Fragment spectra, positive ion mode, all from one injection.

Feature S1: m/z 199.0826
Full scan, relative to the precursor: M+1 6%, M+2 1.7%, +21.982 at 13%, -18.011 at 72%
MAJOR (25-100%): 157.0722 [C5H9N4O2+ (loss of C2H2O)]	181.0721 [C7H9N4O2+ (loss of H2O)]. MODERATE (5-25%): 124.0508 [C5H6N3O+ (loss of C2H5NO2)]	135.0265. MINOR (0-5%): 138.0665.
Assignment: Likely formula C7H10N4O3 ([M+H]+, ion C7H11N4O3+). Confidence 1.00. Retention 67 s. CE 32.
Ranked candidates for C7H10N4O3 [M+H]+: 5-Acetylamino-6-amino-3-methyluracil, CC(=O)Nc1c(N)[nH]c(=O)n(C)c1=O (0.30); 6-amino-5[N-methylformylamino]-1-methyluracil, CC(=O)Nc1c(O)nc(=O)n(C)c1N (0.05); 2-hydroxy-1,7-dimethyl-3,9-dihydro-2H-purine-6,8-dione, CN1C(=O)c2c([nH]c(=O)n2C)NC1O (0.04); not listed (0.61)

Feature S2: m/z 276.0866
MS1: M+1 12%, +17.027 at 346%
MAJOR (25-100%): 107.0492 [C7H7O+ (loss of C7H7NO4)]	147.0441 [C9H7O2+ (loss of C5H7NO3)]. MODERATE (5-25%): 84.0445 [C4H6NO+ (loss of C10H8O4)]	119.0493 [C8H7O+ (loss of C6H7NO4)]	276.0864 [C14H14NO5+ precursor].
Assignment: The ion is C14H14NO5+. Confidence 0.98. Retention 89 s. CE 32.
Ranked candidates for C14H15NO6 [M+H-H2O]+: O=C(O)CCC(NC(=O)C=Cc1ccc(O)cc1)C(=O)O (0.11); O=C(O)C1CCC(=O)N1C(Cc1ccc(O)cc1)C(=O)O (in silico) (0.03); not listed (0.86)

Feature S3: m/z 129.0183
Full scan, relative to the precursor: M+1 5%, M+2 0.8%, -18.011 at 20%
MAJOR (25-100%): 68.9973 [C3HO2+ (loss of C2H4O2)]. MODERATE (5-25%): 87.0076 [C3H3O3+ (loss of C2H2O)]. MINOR (0-5%): 55.9730	92.9757	129.0194 [C5H5O4+ precursor].
Assignment: The ion is C5H5O4+. May be an in-source fragment. Confidence 0.96. Retention 75 s. CE 32.

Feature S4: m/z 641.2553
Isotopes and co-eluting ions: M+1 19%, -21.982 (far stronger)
MAJOR (25-100%): 332.1211. MODERATE (5-25%): 151.0487 [C5H8N2NaO2+]	152.0325 [C5H7NNaO3+]	169.0575. MINOR (0-5%): 306.1265.
Assignment: The ion is C28H38N6NaO10+. Another ion of the same compound would help confirm this. Confidence 0.98. Retention 91 s. CE 32.

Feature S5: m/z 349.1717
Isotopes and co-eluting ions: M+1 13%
MAJOR (25-100%): 159.1130 [C7H15N2O2+ (loss of C6H10N2O5)]	163.0715 [C5H11N2O4+ (loss of C8H14N2O3)]	187.1080 [C8H15N2O3+ (loss of C5H10N2O4)]. MODERATE (5-25%): 60.0447 [C2H6NO+]	72.0808 [C4H10N+]	87.0553 [C3H7N2O+]	114.0915 [C6H12NO+]	233.0145	251.0260	330.9909.
Assignment: Likely formula C13H24N4O7 ([M+H]+, ion C13H25N4O7+). Confidence 1.00. Retention 86 s. CE 32.
Ranked candidates for C13H24N4O7 [M+H]+: CC(C)C(NC(=O)C(N)CO)C(=O)NC(CO)C(=O)NCC(=O)O (in silico) (0.20); not listed (0.80)

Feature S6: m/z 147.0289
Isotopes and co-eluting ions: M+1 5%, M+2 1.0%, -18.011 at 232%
MAJOR (25-100%): 68.9974 [C3HO2+ (loss of C2H6O3)]	87.0073 [C3H3O3+ (loss of C2H4O2)]	111.0084 [C5H3O3+ (loss of 2 H2O)]	129.0183 [C5H5O4+ (loss of H2O)].
Assignment: The ion is C5H7O5+. May be an in-source fragment. Confidence 1.00. Retention 75 s. CE 32.

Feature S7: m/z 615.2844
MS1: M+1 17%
MAJOR (25-100%): 615.2848 [C23H39N10O10+ precursor]. MODERATE (5-25%): 70.0653 [C4H8N+]	112.0871 [C5H10N3+]	196.0604 [C9H10NO4+]	226.1295	230.0728	255.1106 [C11H11N8+]	369.1508	386.2029	518.2304 [C18H32N9O9+ (loss of C5H7NO)].
Assignment: Likely formula C23H38N10O10 ([M+H]+, ion C23H39N10O10+). Confidence 1.00. Retention 84 s. CE 32.
Ranked candidates for C23H38N10O10 [M+H]+: NCC(=O)NC(CCCN=C(N)N)C(=O)NCC(=O)NC(CC(=O)O)C(=O)NC(CC(N)=O)C(=O)N1CCCC1C(=O)O (0.14); N=C(N)NCCCC(NC(=O)C(N)CC(N)=O)C(=O)NC(CC(=O)O)C(=O)NC(CC(N)=O)C(=O)N1CCCC1C(=O)O (in silico) (0.13); not listed (0.73)

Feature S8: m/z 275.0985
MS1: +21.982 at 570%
MAJOR (25-100%): 115.0615	143.0564 [C4H7N4O2+ (loss of C5H8O4)]. MODERATE (5-25%): 107.0492 [C7H7O+ (loss of C2H8N4O5)]	147.0442	275.1003 [C9H15N4O6+ precursor]. MINOR (0-5%): 119.0489	133.0499	136.0756	230.0817	258.0759.
Assignment: Likely formula C9H14N4O6 ([M+H]+, ion C9H15N4O6+). Confidence 0.98. Retention 91 s. CE 32.

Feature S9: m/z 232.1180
MAJOR (25-100%): 168.1020 [C9H14NO2+ (loss of CH2O2 + H2O)]	186.1126 [C9H16NO3+ (loss of CH2O2)]	214.1075 [C10H16NO4+ (loss of H2O)]	232.1180 [C10H18NO5+ precursor]. MODERATE (5-25%): 72.0808 [C4H10N+ (loss of C6H8O5)]	84.0808 [C5H10N+ (loss of C5H8O5)]	131.0578	150.0919 [C9H12NO+ (loss of CH6O4)]	196.0976 [C10H14NO3+ (loss of 2 H2O)]	204.1230 [C9H18NO4+ (loss of CO)].
Assignment: The ion is C10H18NO5+. Class: Carboxylic acids and derivatives. Confidence 1.00. Retention 70 s. CE 32.

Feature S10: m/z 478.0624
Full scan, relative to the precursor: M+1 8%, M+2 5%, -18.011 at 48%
MAJOR (25-100%): 368.0040 [C9H12N3O9P2+ (loss of C3H10O4)]	424.0303 [C12H16N3O10P2+ (loss of 3 H2O)]. MODERATE (5-25%): 235.9794	307.9462	325.9568	349.9932 [C9H10N3O8P2+ (loss of C3H12O5)]	351.0014 [C9H11N3O8P2+•]	406.0197 [C12H14N3O9P2+ (loss of H8O4)]	442.0428 [C12H18N3O11P2+ (loss of 2 H2O)]. MINOR (0-5%): 270.9415 [C5H5O9P2+].
Assignment: Ion C12H22N3O13P2+; neutral C12H21N3O13P2, RDBE 5; structure open. Retention 82 s. CE 32.

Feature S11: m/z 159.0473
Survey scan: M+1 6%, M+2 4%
MAJOR (25-100%): 159.0474 [C7H11O2S+ precursor]. MODERATE (5-25%): 62.9900 [CH3OS+ (loss of C6H8O)]	78.9848 [CH3O2S+ (loss of C6H8)]	96.9953	115.0212 [C5H7OS+ (loss of C2H4O)]	117.0003 [C4H5O2S+ (loss of C3H6)]	129.0369 [C6H9OS+ (loss of CH2O)]	131.0162 [C5H7O2S+ (loss of C2H4)]	135.0112. MINOR (0-5%): 147.0476.
Assignment: Ion formula probably C7H11O2S+. Another ion of the same compound would help confirm this. Confidence 0.82. Retention 81 s. CE 32.

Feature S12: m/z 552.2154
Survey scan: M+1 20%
MAJOR (25-100%): 74.0601 [C3H8NO+]	84.0445 [C4H6NO+]	203.1027 [C8H15N2O4+]	213.0870 [C9H13N2O4+]	231.0975 [C9H15N2O5+]	241.0820 [C10H13N2O5+]	258.1083 [C10H16N3O5+]	259.0925 [C10H15N2O6+]	277.1029 [C10H17N2O7+]	360.1396 [C14H22N3O8+ (loss of C6H12N2O5)].
Assignment: Likely formula C20H33N5O13 ([M+H]+, ion C20H34N5O13+). Class: Polypeptides. Confidence 0.99. Retention 87 s. CE 32.
Ranked candidates for C20H33N5O13 [M+H]+: CC(O)C(NC(=O)C(CO)NC(=O)C(N)CO)C(=O)NC(CCC(=O)O)C(=O)NC(CCC(=O)O)C(=O)O (in silico) (0.10); not listed (0.90)

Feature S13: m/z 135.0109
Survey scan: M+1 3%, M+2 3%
MAJOR (25-100%): 78.9847 [CH3O2S+ (loss of C3H4O)]	96.9953 [CH5O3S+ (loss of C3H2)]	135.0110 [C4H7O3S+ precursor]. MODERATE (5-25%): 105.0005 [C3H5O2S+ (loss of CH2O)]	107.0164 [C3H7O2S+ (loss of CO)]	123.0108. MINOR (0-5%): 55.0182	62.9900.
Assignment: Ion formula probably C4H7O3S+. Confidence 0.57. Retention 81 s. CE 32.

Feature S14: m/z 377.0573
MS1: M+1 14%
MAJOR (25-100%): 129.0184 [C5H5O4+]	142.0249 [C4H4N3O3+]	147.0289 [C5H7O5+]	157.0136 [C6H5O5+]	175.0236 [C6H7O6+]	185.0307 [C5H5N4O4+ (loss of C6H8O7)]. MODERATE (5-25%): 71.0241 [C2H3N2O+]	114.0293 [C3H4N3O2+]	139.0027	158.9744.
Assignment: C11H13N4O11+ fits the precursor and fragments; [M+H]+ of C11H12N4O11. Structure not assigned. Retention 70 s. CE 32.

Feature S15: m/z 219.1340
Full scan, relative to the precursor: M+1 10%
MAJOR (25-100%): 86.0965 [C5H12N+ (loss of C4H7NO4)]. MODERATE (5-25%): 219.1340 [C9H19N2O4+ precursor]. MINOR (0-5%): 69.0701 [C5H9+ (loss of C4H10N2O4)].
Assignment: The ion is C9H19N2O4+. Confidence 0.99. Retention 89 s. CE 32.

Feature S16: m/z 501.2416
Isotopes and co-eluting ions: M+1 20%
MAJOR (25-100%): 255.1089 [C10H15N4O4+]	501.2421 [C19H33N8O8+ precursor]. MODERATE (5-25%): 70.0653 [C4H8N+]	116.0709 [C5H10NO2+]	195.0773 [C9H11N2O3+]	196.0606 [C9H10NO4+]	213.0873 [C9H13N2O4+]	272.1357 [C10H18N5O4+]	386.2141 [C15H28N7O5+ (loss of C4H5NO3)]	404.1892 [C14H26N7O7+ (loss of C5H7NO)].
Assignment: Likely formula C19H32N8O8 ([M+H]+, ion C19H33N8O8+). Confidence 1.00. Retention 81 s. CE 32.
Ranked candidates for C19H32N8O8 [M+H]+: N=C(N)NCCCC(NC(=O)C(N)CC(=O)O)C(=O)NC(CC(N)=O)C(=O)N1CCCC1C(=O)O (in silico) (0.21); not listed (0.79)

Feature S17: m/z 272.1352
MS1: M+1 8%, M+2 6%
MAJOR (25-100%): 123.0666 [C5H7N4+ (loss of C5H11NO4)]	140.0932 [C5H10N5+ (loss of C5H8O4)]	255.1088 [C10H15N4O4+ (loss of NH3)]	272.1351 [C10H18N5O4+ precursor]. MINOR (0-5%): 109.0512	247.9715.
Assignment: The ion is C10H18N5O4+. Confidence 1.00. Retention 84 s. CE 32.

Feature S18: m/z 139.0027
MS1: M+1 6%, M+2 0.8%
MAJOR (25-100%): 68.9973 [C3HO2+ (loss of C3H2O2)]	111.0079 [C5H3O3+ (loss of CO)]. MODERATE (5-25%): 139.0028 [C6H3O4+ precursor]. MINOR (0-5%): 55.0186	94.9191.
Assignment: The ion is C6H3O4+. Confidence 1.00. Retention 75 s. CE 32.
Ranked candidates for C6H4O5 [M+H-H2O]+: 2-hydroxy-6-oxopyran-4-carboxylic acid, O=C(O)c1cc(O)oc(=O)c1 (0.05); 4-hydroxy-6-oxopyran-3-carboxylic acid, O=C(O)c1coc(=O)cc1O (0.05); 4-hydroxy-6-oxopyran-2-carboxylic acid, O=C(O)c1cc(O)cc(=O)o1 (0.04); not listed (0.86)

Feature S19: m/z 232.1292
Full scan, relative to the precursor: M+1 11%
MAJOR (25-100%): 87.0554 [C3H7N2O+ (loss of C6H11NO3)]	127.0868 [C6H11N2O+ (loss of C3H7NO3)]	152.0708 [C8H10NO2+ (loss of CH8N2O2)]	173.0923 [C7H13N2O3+ (loss of C2H5NO)]	198.0763	215.1030 [C9H15N2O4+ (loss of NH3)]. MODERATE (5-25%): 72.0809 [C4H10N+ (loss of C5H8N2O4)]	110.0239 [C5H4NO2+ (loss of C4H14N2O2)]	118.0863 [C5H12NO2+ (loss of C4H6N2O2)]	186.1240 [C8H16N3O2+ (loss of CH2O2)].
Assignment: Likely formula C9H17N3O4 ([M+H]+, ion C9H18N3O4+). Confidence 0.98. Retention 90 s. CE 32.
Ranked candidates for C9H17N3O4 [M+H]+: Asn-Val, CC(C)C(NC(=O)C(N)CC(N)=O)C(=O)O (0.32); not listed (0.68)

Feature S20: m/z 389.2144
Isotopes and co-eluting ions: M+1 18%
MAJOR (25-100%): 175.1191 [C6H15N4O2+]	187.1080 [C8H15N2O3+]	274.1873 [C11H24N5O3+ (loss of C4H5NO3)]	389.2143 [C15H29N6O6+ precursor]. MODERATE (5-25%): 70.0652 [C4H8N+]	72.0809 [C4H10N+]	116.0710 [C5H10NO2+]	158.0926 [C6H12N3O2+]. MINOR (0-5%): 112.0871 [C5H10N3+]	142.0955.
Assignment: Likely formula C15H28N6O6 ([M+H]+, ion C15H29N6O6+). Confidence 1.00. Retention 73 s. CE 32.
Ranked candidates for C15H28N6O6 [M+H]+: aspartylvalylarginine, CC(C)C(NC(=O)C(N)CC(=O)O)C(=O)NC(CCCN=C(N)N)C(=O)O (0.43); not listed (0.57)

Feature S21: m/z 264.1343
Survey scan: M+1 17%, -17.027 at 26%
MAJOR (25-100%): 136.0758 [C8H10NO+ (loss of C5H8N2O2)]	181.0972 [C9H13N2O2+ (loss of C4H5NO)]. MODERATE (5-25%): 84.0446 [C4H6NO+ (loss of C9H12N2O2)]	164.0710 [C9H10NO2+ (loss of C4H8N2O)]	202.0858 [C12H12NO2+ (loss of CH6N2O)].
Assignment: Likely formula C13H17N3O3 ([M+H]+, ion C13H18N3O3+). Class: Carboxylic acids and derivatives. Confidence 0.78. Retention 91 s. CE 32.
Ranked candidates for C13H17N3O3 [M+H]+: NC(Cc1ccc(O)cc1)C(=O)NC1CCC(=O)N1 (in silico) (0.10); not listed (0.90)

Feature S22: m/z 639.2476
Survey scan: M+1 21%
MAJOR (25-100%): 60.0447 [C2H6NO+]	102.0550 [C4H8NO2+]	147.0767 [C5H11N2O3+]	171.0765 [C7H11N2O3+]	175.0718 [C6H11N2O4+]	203.1026 [C8H15N2O4+]	231.0975 [C9H15N2O5+]	259.0924 [C10H15N2O6+]	345.1405	639.2473 [C23H39N6O15+ precursor].
Assignment: Likely formula C23H38N6O15 ([M+H]+, ion C23H39N6O15+). Confidence 0.93. Retention 83 s. CE 32.
Ranked candidates for C23H38N6O15 [M+H]+: CC(O)C(NC(=O)C(CO)NC(=O)C(CO)NC(=O)C(N)CO)C(=O)NC(CCC(=O)O)C(=O)NC(CCC(=O)O)C(=O)O (in silico) (0.13); not listed (0.87)

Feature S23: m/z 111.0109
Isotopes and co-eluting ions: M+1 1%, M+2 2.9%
MAJOR (25-100%): 93.0004 [C2H5O2S+ (loss of H2O)]	111.0110 [C2H7O3S+ precursor]. MODERATE (5-25%): 62.9899 [CH3OS+ (loss of CH4O2)]	68.9972	78.9848 [CH3O2S+ (loss of CH4O)]	96.9953 [CH5O3S+ (loss of CH2)]. MINOR (0-5%): 80.0135	82.0526	83.0603	88.0655.
Assignment: Likely formula C2H6O3S ([M+H]+, ion C2H7O3S+). Confidence 0.94. Retention 83 s. CE 32.

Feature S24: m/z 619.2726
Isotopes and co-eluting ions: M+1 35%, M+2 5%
MAJOR (25-100%): 130.0501 [C5H8NO3+]	136.0758 [C8H10NO+]	147.0765 [C5H11N2O3+]	310.1398 [C14H20N3O5+]. MODERATE (5-25%): 84.0444 [C4H6NO+]	147.0455	276.0849	293.1131 [C14H17N2O5+]. MINOR (0-5%): 119.0489	181.0974 [C9H13N2O2+].
Assignment: The ion is C28H39N6O10+. Class: Carboxylic acids and derivatives. Confidence 1.00. Retention 89 s. CE 32.

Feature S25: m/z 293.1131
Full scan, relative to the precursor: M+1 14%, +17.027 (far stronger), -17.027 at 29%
MAJOR (25-100%): 136.0759 [C8H10NO+ (loss of C6H7NO4)]. MODERATE (5-25%): 119.0492 [C8H7O+ (loss of C6H10N2O4)]	147.0443 [C9H7O2+ (loss of C5H10N2O3)]	276.0868 [C14H14NO5+ (loss of NH3)]	293.1130 [C14H17N2O5+ precursor]. MINOR (0-5%): 84.0444	91.0543	107.0493 [C7H7O+ (loss of C7H10N2O4)]	130.0503.
Assignment: Likely formula C14H16N2O5 ([M+H]+, ion C14H17N2O5+). Confidence 0.75. Retention 89 s. CE 32.
Ranked candidates: NC(Cc1ccc(O)cc1)C(=O)N1C(=O)CCC1C(=O)O as [M+H]+ (in silico) (0.14); tyrosylglutamic acid, NC(Cc1ccc(O)cc1)C(=O)NC(CCC(=O)O)C(=O)O as [M+H-H2O]+ (0.12); not listed (0.74)

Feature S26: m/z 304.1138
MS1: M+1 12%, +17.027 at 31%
MAJOR (25-100%): 60.0446 [C2H6NO+]	88.0394 [C3H6NO2+]	106.0499 [C3H8NO3+ (loss of C8H10N2O4)]	126.0551 [C6H8NO2+ (loss of C5H10N2O5)]	268.0923 [C11H14N3O5+ (loss of 2 H2O)]. MODERATE (5-25%): 84.0444 [C4H6NO+]	157.0611 [C6H9N2O3+ (loss of C5H9NO4)]	171.0767 [C7H11N2O3+ (loss of C4H7NO4)]	181.0602 [C8H9N2O3+ (loss of C3H9NO4)]	199.0708 [C8H11N2O4+ (loss of C3H7NO3)].
Assignment: Likely formula C11H17N3O7 ([M+H]+, ion C11H18N3O7+). Confidence 0.89. Retention 70 s. CE 32.
Ranked candidates: O=C1CCC(C(=O)NC(CO)C(=O)NC(CO)C(=O)O)N1 as [M+H]+ (in silico) (0.09); Glu-Ser-Ser, NC(CCC(=O)O)C(=O)NC(CO)C(=O)NC(CO)C(=O)O as [M+H-H2O]+ (0.05); not listed (0.86)

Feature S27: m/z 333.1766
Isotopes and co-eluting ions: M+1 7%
MAJOR (25-100%): 72.0809 [C4H10N+]	130.0501 [C5H8NO3+]	147.0766 [C5H11N2O3+ (loss of C8H14N2O3)]	234.1086 [C8H16N3O5+ (loss of C5H9NO)]. MODERATE (5-25%): 60.0447 [C2H6NO+]	158.9743	159.1133 [C7H15N2O2+ (loss of C6H10N2O4)]	216.0974 [C8H14N3O4+ (loss of C5H11NO2)]	217.0824 [C8H13N2O5+ (loss of C5H12N2O)]	333.1808 [C13H25N4O6+ precursor].
Assignment: Likely formula C13H24N4O6 ([M+H]+, ion C13H25N4O6+). Confidence 1.00. Retention 70 s. CE 32.
Ranked candidates for C13H24N4O6 [M+H]+: Val-Ser-Gln, CC(C)C(N)C(=O)NC(CO)C(=O)NC(CCC(N)=O)C(=O)O (0.43); not listed (0.57)

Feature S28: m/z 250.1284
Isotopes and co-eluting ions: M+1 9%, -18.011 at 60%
MAJOR (25-100%): 168.1020 [C9H14NO2+ (loss of CH6O4)]	186.0220	186.1124 [C9H16NO3+ (loss of CH2O2 + H2O)]	204.0325	204.1224 [C9H18NO4+ (loss of CH2O2)]	214.1073 [C10H16NO4+ (loss of 2 H2O)]	232.1180 [C10H18NO5+ (loss of H2O)]. MODERATE (5-25%): 72.0809 [C4H10N+ (loss of C6H10O6)]	158.0271	250.1287 [C10H20NO6+ precursor].
Assignment: Likely formula C10H19NO6 ([M+H]+, ion C10H20NO6+). Class: Carboxylic acids and derivatives. Confidence 0.95. Retention 69 s. CE 32.
Ranked candidates for C10H19NO6 [M+H]+: CC(C)C(NCC1(O)OCC(O)C1O)C(=O)O (in silico) (0.14); CC(C)C(NCC(=O)C(O)C(O)CO)C(=O)O (0.13); O=C(O)CCCCNCC1(O)OCC(O)C1O (0.04); not listed (0.69)

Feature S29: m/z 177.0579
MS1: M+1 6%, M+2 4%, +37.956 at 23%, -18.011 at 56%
MAJOR (25-100%): 78.9847 [CH3O2S+ (loss of C6H10O)]	135.0110 [C4H7O3S+ (loss of C3H6)]	159.0474 [C7H11O2S+ (loss of H2O)]. MODERATE (5-25%): 96.9953 [CH5O3S+ (loss of C6H8)]	117.0005 [C4H5O2S+ (loss of C3H8O)]	131.0162 [C5H7O2S+ (loss of C2H6O)]	177.0581 [C7H13O3S+ precursor]. MINOR (0-5%): 105.0005	133.0313 [C5H9O2S+ (loss of C2H4O)]	147.0467.
Assignment: Ion formula probably C7H13O3S+. Confidence 0.83. Retention 81 s. CE 32.

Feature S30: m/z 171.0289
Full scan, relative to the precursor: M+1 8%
MAJOR (25-100%): 111.0078 [C5H3O3+ (loss of C2H4O2)]	139.0027. MODERATE (5-25%): 68.9972 [C3HO2+ (loss of C4H6O3)]	125.0235 [C6H5O3+ (loss of CH2O2)]. MINOR (0-5%): 153.0184	157.0140 [C6H5O5+ (loss of CH2)].
Assignment: The ion is C7H7O5+. Confidence 1.00. Retention 68 s. CE 32.

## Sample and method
MS platform: Thermo Q Exactive HF-X Orbitrap
Run type: pooled QC
Run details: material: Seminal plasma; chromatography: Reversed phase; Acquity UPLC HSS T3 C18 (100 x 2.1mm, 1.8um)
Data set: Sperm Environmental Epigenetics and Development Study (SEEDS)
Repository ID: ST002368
